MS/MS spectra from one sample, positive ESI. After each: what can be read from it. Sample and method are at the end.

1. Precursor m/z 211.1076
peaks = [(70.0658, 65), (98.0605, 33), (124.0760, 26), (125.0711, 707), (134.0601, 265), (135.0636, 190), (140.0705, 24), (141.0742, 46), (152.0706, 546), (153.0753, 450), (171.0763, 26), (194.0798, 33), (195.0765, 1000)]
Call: Ion formula C10H15N2O3+; adduct and structure open. Elutes at 172 s.
Annotated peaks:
  70.0658 = C4H8N+
  125.0711 = C6H9N2O+ loss of C4H6O2
  134.0601 = C8H8NO+ loss of C2H7NO2
  152.0706 = C8H10NO2+ loss of C2H5NO
  195.0765 = C9H11N2O3+ loss of CH4

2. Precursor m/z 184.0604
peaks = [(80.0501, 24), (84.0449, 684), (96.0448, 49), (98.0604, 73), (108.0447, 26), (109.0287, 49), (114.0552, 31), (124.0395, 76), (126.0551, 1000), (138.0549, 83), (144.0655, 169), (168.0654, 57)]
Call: Ion formula C8H10NO4+; adduct and structure open. Elutes at 202 s.
Annotated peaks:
  84.0449 = C4H6NO+
  96.0448 = C5H6NO+ loss of C3H4O3
  98.0604 = C5H8NO+ loss of C3H2O3
  109.0287 = C6H5O2+ loss of C2H5NO2
  124.0395 = C6H6NO2+ loss of C2H4O2
  126.0551 = C6H8NO2+ loss of C2H2O2
  138.0549 = C7H8NO2+ loss of CH2O2

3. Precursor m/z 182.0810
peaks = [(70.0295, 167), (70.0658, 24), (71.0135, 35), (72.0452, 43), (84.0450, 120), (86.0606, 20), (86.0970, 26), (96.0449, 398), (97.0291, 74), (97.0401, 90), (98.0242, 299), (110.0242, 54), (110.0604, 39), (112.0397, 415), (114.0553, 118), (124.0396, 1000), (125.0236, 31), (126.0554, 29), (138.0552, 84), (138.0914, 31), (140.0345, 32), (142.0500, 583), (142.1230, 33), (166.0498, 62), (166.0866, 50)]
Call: Ion formula C9H12NO3+; adduct and structure open. Elutes at 186 s.
Annotated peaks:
  70.0295 = C3H4NO+
  72.0452 = C3H6NO+
  84.0450 = C4H6NO+ loss of C5H6O2
  96.0449 = C5H6NO+ loss of C4H6O2
  97.0291 = C5H5O2+ loss of C4H7NO
  98.0242 = C4H4NO2+ loss of C5H8O
  110.0242 = C5H4NO2+ loss of C4H8O
  112.0397 = C5H6NO2+ loss of C4H6O
  114.0553 = C5H8NO2+ loss of C4H4O
  124.0396 = C6H6NO2+ loss of C3H6O
  138.0552 = C7H8NO2+ loss of C2H4O
  142.0500 = C6H8NO3+ loss of C3H4
  166.0498 = C8H8NO3+ loss of CH4

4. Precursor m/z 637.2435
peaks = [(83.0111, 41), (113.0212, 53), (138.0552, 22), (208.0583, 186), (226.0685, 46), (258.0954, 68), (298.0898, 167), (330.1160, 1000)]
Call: Ion formula C24H42N2NaO16+; adduct and structure open. Likely class: Organooxygen compounds. Elutes at 187 s.
Annotated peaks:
  83.0111 = C2H4NaO2+
  113.0212 = C3H6NaO3+
  208.0583 = C8H11NNaO4+
  226.0685 = C8H13NNaO5+
  258.0954 = C9H17NNaO6+
  298.0898 = C11H17NNaO7+
  330.1160 = C12H21NNaO8+

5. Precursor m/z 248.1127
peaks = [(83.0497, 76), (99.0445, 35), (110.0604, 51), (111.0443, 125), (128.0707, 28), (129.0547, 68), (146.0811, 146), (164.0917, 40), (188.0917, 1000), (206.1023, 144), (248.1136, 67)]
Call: Ion formula C10H18NO6+; adduct and structure open. Likely class: Carboxylic acids and derivatives. Elutes at 201 s.
Chance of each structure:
  CC(=O)N(C(C)=O)C(CO)C(O)C(O)C(O)CO as [M+H-H2O]+: 0.17
  [3-acetyloxy-2-(acetyloxymethyl)-2-aminopropyl] acetate, CC(=O)OCC(N)(COC(C)=O)COC(C)=O as [M+H]+: 0.11
  [5-acetamido-3-hydroxy-2-(hydroxymethyl)oxan-4-yl] acetate, CC(=O)NC1COC(CO)C(O)C1OC(C)=O as [M+H]+: 0.08
  CC(=O)OCC1OCC(N)C(O)C1OC(C)=O as [M+H]+: 0.06
  other: 0.58
Annotated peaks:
  83.0497 = C5H7O+
  110.0604 = C6H8NO+
  111.0443 = C6H7O2+
  129.0547 = C6H9O3+
  146.0811 = C6H12NO3+
  164.0917 = C6H14NO4+ loss of C4H4O2
  188.0917 = C8H14NO4+ loss of C2H4O2
  206.1023 = C8H16NO5+ loss of C2H2O
  248.1136 = C10H18NO6+ (precursor)

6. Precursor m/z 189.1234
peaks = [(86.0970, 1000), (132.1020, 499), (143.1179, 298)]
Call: C8H17N2O3+; most likely C8H16N2O3 as [M+H]+. No structure assigned. Likely class: Carboxylic acids and derivatives. Elutes at 205 s.
Chance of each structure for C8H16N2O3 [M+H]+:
  Gly-Ile, CCC(C)C(NC(=O)CN)C(=O)O: 0.16
  Gly-Leu, CC(C)CC(NC(=O)CN)C(=O)O: 0.12
  other: 0.72
Annotated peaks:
  86.0970 = C5H12N+
  132.1020 = C6H14NO2+ loss of C2H3NO
  143.1179 = C7H15N2O+ loss of CH2O2

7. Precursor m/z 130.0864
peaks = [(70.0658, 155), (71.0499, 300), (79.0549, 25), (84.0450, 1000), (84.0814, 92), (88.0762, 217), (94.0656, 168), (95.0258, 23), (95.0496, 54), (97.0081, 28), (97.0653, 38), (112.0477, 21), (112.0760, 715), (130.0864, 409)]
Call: Ion formula C6H12NO2+; adduct and structure open. Elutes at 191 s.
Chance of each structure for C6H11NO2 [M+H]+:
  vigabatrin, C=CC(N)CCC(=O)O: 0.16
  5-hydroxy-3-iminohexan-2-one, CC(=O)C(=N)CC(C)O: 0.05
  other: 0.79
Annotated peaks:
  70.0658 = C4H8N+ loss of C2H4O2
  71.0499 = C4H7O+ loss of C2H5NO
  84.0450 = C4H6NO+ loss of C2H6O
  84.0814 = C5H10N+ loss of CH2O2
  88.0762 = C4H10NO+ loss of C2H2O
  94.0656 = C6H8N+ loss of 2 H2O
  95.0496 = C6H7O+ loss of H2O + NH3
  112.0760 = C6H10NO+ loss of H2O
  130.0864 = C6H12NO2+ (precursor)

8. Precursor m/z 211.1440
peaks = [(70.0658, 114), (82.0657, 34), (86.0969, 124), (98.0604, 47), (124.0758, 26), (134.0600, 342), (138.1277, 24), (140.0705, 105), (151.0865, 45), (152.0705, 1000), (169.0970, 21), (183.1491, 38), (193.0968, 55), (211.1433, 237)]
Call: Ion formula C11H19N2O2+; adduct and structure open. Likely class: Carboxylic acids and derivatives. Elutes at 177 s.
Annotated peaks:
  70.0658 = C4H8N+
  86.0969 = C5H12N+
  98.0604 = C5H8NO+
  134.0600 = C8H8NO+ loss of C3H11NO
  140.0705 = C7H10NO2+ loss of C4H9N
  151.0865 = C8H11N2O+ loss of C3H8O
  152.0705 = C8H10NO2+ loss of C3H9N
  211.1433 = C11H19N2O2+ (precursor)

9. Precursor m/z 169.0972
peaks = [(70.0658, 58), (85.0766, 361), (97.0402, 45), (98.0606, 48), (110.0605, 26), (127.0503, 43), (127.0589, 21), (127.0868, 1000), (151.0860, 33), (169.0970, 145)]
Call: Ion formula C8H13N2O2+; adduct and structure open. Elutes at 184 s.
Annotated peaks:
  70.0658 = C4H8N+ loss of C4H5NO2
  85.0766 = C4H9N2+ loss of C4H4O2
  97.0402 = C4H5N2O+ loss of C4H8O
  98.0606 = C5H8NO+ loss of C3H5NO
  127.0503 = C5H7N2O2+ loss of C3H6
  127.0868 = C6H11N2O+ loss of C2H2O
  169.0970 = C8H13N2O2+ (precursor)

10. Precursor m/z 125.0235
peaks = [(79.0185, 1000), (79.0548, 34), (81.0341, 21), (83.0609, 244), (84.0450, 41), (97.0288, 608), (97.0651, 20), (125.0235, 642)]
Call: Best ion formula, uncertain: C6H5O3+. Elutes at 194 s.
Annotated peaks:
  79.0185 = C5H3O+ loss of CH2O2
  97.0288 = C5H5O2+ loss of CO
  125.0235 = C6H5O3+ (precursor)

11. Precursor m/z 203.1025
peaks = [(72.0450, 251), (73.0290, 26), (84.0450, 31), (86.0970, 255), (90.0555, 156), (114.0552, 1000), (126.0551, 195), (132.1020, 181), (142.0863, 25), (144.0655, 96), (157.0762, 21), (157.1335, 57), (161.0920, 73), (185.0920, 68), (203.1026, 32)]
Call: C8H15N2O4+; most likely C8H14N2O4 as [M+H]+. No structure assigned. Elutes at 173 s.
Chance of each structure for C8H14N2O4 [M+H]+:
  3-(3-acetamidopropanoylamino)propanoic acid, CC(=O)NCCC(=O)NCCC(=O)O: 0.08
  2-[[(2S)-2-acetamidopropanoyl]amino]propanoic acid, CC(=O)NC(C)C(=O)NC(C)C(=O)O: 0.05
  2-(3-acetamidopropanoylamino)propanoic acid, CC(=O)NCCC(=O)NC(C)C(=O)O (in silico): 0.04
  other: 0.83
Annotated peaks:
  72.0450 = C3H6NO+
  86.0970 = C5H12N+
  90.0555 = C3H8NO2+
  114.0552 = C5H8NO2+ loss of C3H7NO2
  126.0551 = C6H8NO2+ loss of C2H7NO2
  132.1020 = C6H14NO2+ loss of C2HNO2
  144.0655 = C6H10NO3+ loss of C2H5NO
  161.0920 = C6H13N2O3+ loss of C2H2O
  185.0920 = C8H13N2O3+ loss of H2O
  203.1026 = C8H15N2O4+ (precursor)

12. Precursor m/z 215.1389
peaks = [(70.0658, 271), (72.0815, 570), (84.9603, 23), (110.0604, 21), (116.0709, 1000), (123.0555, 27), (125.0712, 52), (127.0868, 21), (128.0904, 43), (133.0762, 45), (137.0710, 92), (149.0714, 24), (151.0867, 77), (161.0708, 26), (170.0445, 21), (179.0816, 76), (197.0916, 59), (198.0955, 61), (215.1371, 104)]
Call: C10H19N2O3+; most likely C10H18N2O3 as [M+H]+. No structure assigned. Elutes at 193 s.
Annotated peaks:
  70.0658 = C4H8N+
  72.0815 = C4H10N+
  116.0709 = C5H10NO2+ loss of C5H9NO
  125.0712 = C6H9N2O+ loss of C4H10O2
  133.0762 = C8H9N2+ loss of C2H10O3
  137.0710 = C7H9N2O+ loss of C3H10O2
  151.0867 = C8H11N2O+ loss of C2H8O2
  215.1371 = C10H19N2O3+ (precursor)

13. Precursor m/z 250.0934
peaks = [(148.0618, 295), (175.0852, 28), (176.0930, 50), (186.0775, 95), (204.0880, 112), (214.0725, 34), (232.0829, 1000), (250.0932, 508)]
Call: C10H12N5O3+; most likely C10H11N5O3 as [M+H]+. No structure assigned. Elutes at 174 s.
Chance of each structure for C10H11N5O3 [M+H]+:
  O=C(O)C(=CCNc1ncnc2nc[nH]c12)CO (in silico): 0.08
  8,5'-Cyclo-2'-deoxyadenosine, Nc1ncnc2c1nc1n2C2CC(O)C(O2)C1O: 0.06
  other: 0.86
Annotated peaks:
  148.0618 = C6H6N5+
  176.0930 = C8H10N5+ loss of C2H2O3
  186.0775 = C9H8N5+ loss of CH2O2 + H2O
  204.0880 = C9H10N5O+ loss of CH2O2
  232.0829 = C10H10N5O2+ loss of H2O
  250.0932 = C10H12N5O3+ (precursor)

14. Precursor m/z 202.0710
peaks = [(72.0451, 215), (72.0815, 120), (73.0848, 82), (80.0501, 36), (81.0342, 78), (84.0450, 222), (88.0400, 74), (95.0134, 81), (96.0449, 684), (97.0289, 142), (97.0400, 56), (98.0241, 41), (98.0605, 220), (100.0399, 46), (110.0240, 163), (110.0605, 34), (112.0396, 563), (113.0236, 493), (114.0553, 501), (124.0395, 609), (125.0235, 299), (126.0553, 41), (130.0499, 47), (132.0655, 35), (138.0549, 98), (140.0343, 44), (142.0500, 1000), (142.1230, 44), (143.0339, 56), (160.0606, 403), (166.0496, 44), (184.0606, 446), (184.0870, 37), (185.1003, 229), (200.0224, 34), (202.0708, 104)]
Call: Ion formula C8H12NO5+; adduct and structure open. Elutes at 176 s.
Chance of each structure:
  CC(=O)NC1C(=O)OC(CO)C(O)C1O as [M+H-H2O]+: 0.17
  CC(=O)NC1=CC(O)C(CO)OC1=O as [M+H]+: 0.12
  CC(=O)NC1C2OCC(O2)C2OC12O as [M+H]+: 0.05
  other: 0.66
Annotated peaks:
  72.0451 = C3H6NO+
  72.0815 = C4H10N+
  81.0342 = C5H5O+
  84.0450 = C4H6NO+
  88.0400 = C3H6NO2+
  95.0134 = C5H3O2+
  96.0449 = C5H6NO+
  97.0289 = C5H5O2+
  98.0241 = C4H4NO2+
  98.0605 = C5H8NO+
  100.0399 = C4H6NO2+
  110.0240 = C5H4NO2+ loss of C3H8O3
  112.0396 = C5H6NO2+ loss of C3H6O3
  113.0236 = C5H5O3+ loss of C3H7NO2
  114.0553 = C5H8NO2+ loss of C3H4O3
  124.0395 = C6H6NO2+ loss of C2H6O3
  125.0235 = C6H5O3+ loss of C2H7NO2
  126.0553 = C6H8NO2+ loss of C2H4O3
  130.0499 = C5H8NO3+ loss of C3H4O2
  138.0549 = C7H8NO2+ loss of CH2O2 + H2O
  140.0343 = C6H6NO3+ loss of C2H6O2
  142.0500 = C6H8NO3+ loss of C2H4O2
  143.0339 = C6H7O4+ loss of C2H5NO
  160.0606 = C6H10NO4+ loss of C2H2O
  166.0496 = C8H8NO3+ loss of 2 H2O
  184.0606 = C8H10NO4+ loss of H2O
  202.0708 = C8H12NO5+ (precursor)

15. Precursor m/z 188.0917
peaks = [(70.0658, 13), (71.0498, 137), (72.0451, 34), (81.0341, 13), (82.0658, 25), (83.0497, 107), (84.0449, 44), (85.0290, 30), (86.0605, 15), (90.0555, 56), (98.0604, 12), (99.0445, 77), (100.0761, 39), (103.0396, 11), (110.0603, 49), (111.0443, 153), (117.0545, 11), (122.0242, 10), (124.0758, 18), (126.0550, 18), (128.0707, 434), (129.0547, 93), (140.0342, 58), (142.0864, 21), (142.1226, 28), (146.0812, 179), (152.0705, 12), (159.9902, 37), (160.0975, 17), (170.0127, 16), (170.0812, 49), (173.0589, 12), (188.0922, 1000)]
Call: Ion formula C8H14NO4+; adduct and structure open. Likely class: Organooxygen compounds. Elutes at 201 s.
Annotated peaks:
  71.0498 = C4H7O+
  72.0451 = C3H6NO+
  82.0658 = C5H8N+
  83.0497 = C5H7O+
  84.0449 = C4H6NO+
  85.0290 = C4H5O2+
  90.0555 = C3H8NO2+ loss of C5H6O2
  99.0445 = C5H7O2+ loss of C3H7NO2
  100.0761 = C5H10NO+ loss of C3H4O3
  110.0603 = C6H8NO+ loss of C2H6O3
  111.0443 = C6H7O2+ loss of C2H7NO2
  124.0758 = C7H10NO+ loss of CH2O2 + H2O
  126.0550 = C6H8NO2+ loss of C2H6O2
  128.0707 = C6H10NO2+ loss of C2H4O2
  129.0547 = C6H9O3+ loss of C2H5NO
  140.0342 = C6H6NO3+ loss of C2H8O
  142.0864 = C7H12NO2+ loss of CH2O2
  146.0812 = C6H12NO3+ loss of C2H2O
  170.0812 = C8H12NO3+ loss of H2O
  188.0922 = C8H14NO4+ (precursor)

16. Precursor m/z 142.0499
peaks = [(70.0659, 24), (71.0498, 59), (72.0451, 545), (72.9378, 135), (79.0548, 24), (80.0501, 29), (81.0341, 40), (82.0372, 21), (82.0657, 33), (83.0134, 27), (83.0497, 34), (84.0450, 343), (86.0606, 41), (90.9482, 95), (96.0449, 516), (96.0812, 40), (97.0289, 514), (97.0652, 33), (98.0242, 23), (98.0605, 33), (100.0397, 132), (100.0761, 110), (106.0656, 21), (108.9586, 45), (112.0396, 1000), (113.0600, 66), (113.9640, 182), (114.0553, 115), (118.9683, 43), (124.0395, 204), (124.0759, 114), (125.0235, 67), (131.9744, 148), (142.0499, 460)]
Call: Ion formula C6H8NO3+; adduct and structure open. Elutes at 182 s.
Annotated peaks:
  71.0498 = C4H7O+ loss of C2HNO2
  72.0451 = C3H6NO+ loss of C3H2O2
  84.0450 = C4H6NO+ loss of C2H2O2
  86.0606 = C4H8NO+ loss of C2O2
  96.0449 = C5H6NO+ loss of CH2O2
  97.0289 = C5H5O2+ loss of CH3NO
  100.0397 = C4H6NO2+ loss of C2H2O
  112.0396 = C5H6NO2+ loss of CH2O
  114.0553 = C5H8NO2+ loss of CO
  124.0395 = C6H6NO2+ loss of H2O
  125.0235 = C6H5O3+ loss of NH3
  142.0499 = C6H8NO3+ (precursor)

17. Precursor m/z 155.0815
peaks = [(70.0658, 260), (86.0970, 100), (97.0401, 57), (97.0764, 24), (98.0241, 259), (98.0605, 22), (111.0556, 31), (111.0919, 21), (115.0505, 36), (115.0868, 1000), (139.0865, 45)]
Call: Ion formula C7H11N2O2+; adduct and structure open. Elutes at 199 s.
Annotated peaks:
  70.0658 = C4H8N+ loss of C3H3NO2
  97.0401 = C4H5N2O+ loss of C3H6O
  98.0241 = C4H4NO2+ loss of C3H7N

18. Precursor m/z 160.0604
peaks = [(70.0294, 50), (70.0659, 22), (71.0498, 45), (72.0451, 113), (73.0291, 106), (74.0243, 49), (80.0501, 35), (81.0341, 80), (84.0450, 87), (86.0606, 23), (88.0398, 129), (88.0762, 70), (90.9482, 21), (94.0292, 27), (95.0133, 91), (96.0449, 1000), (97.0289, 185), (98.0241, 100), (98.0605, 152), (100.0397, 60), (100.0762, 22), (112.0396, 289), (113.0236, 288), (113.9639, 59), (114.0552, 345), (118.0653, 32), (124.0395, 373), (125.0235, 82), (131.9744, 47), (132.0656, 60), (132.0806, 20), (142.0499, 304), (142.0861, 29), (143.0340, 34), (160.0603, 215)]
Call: Ion formula C6H10NO4+; adduct and structure open. Elutes at 192 s.
Annotated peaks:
  70.0294 = C3H4NO+ loss of C3H6O3
  71.0498 = C4H7O+ loss of C2H3NO3
  72.0451 = C3H6NO+ loss of C3H4O3
  73.0291 = C3H5O2+ loss of C3H5NO2
  74.0243 = C2H4NO2+ loss of C4H6O2
  81.0341 = C5H5O+ loss of CH5NO3
  84.0450 = C4H6NO+ loss of C2H4O3
  88.0398 = C3H6NO2+ loss of C3H4O2
  88.0762 = C4H10NO+ loss of C2O3
  95.0133 = C5H3O2+ loss of CH7NO2
  96.0449 = C5H6NO+ loss of CH2O2 + H2O
  97.0289 = C5H5O2+ loss of CH5NO2
  98.0241 = C4H4NO2+ loss of C2H6O2
  98.0605 = C5H8NO+ loss of CH2O3
  100.0397 = C4H6NO2+ loss of C2H4O2
  112.0396 = C5H6NO2+ loss of CH4O2
  113.0236 = C5H5O3+ loss of CH5NO
  114.0552 = C5H8NO2+ loss of CH2O2
  124.0395 = C6H6NO2+ loss of 2 H2O
  125.0235 = C6H5O3+ loss of H2O + NH3
  132.0656 = C5H10NO3+ loss of CO
  142.0499 = C6H8NO3+ loss of H2O
  160.0603 = C6H10NO4+ (precursor)

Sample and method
Species: Streptomyces sp. 11-1-2
MS platform: Q Exactive
Study design: Streptomyces sp. 11-1-2, a potato scab pathogen, was cultured on two nutrient-rich agar media to profile its specialized metabolites, including the phytotoxins nigericin and geldanamycin. Extracts from strain cultures were compared with medium-only controls.
Material: agar culture ethyl acetate extract
Strain: 11-1-2
Genotype: wild type
Time: 14 days
Medium: yeast extract-malt extract-starch agar
Project: Metabolomics of plant pathogen Streptomyces sp. 11-1-2
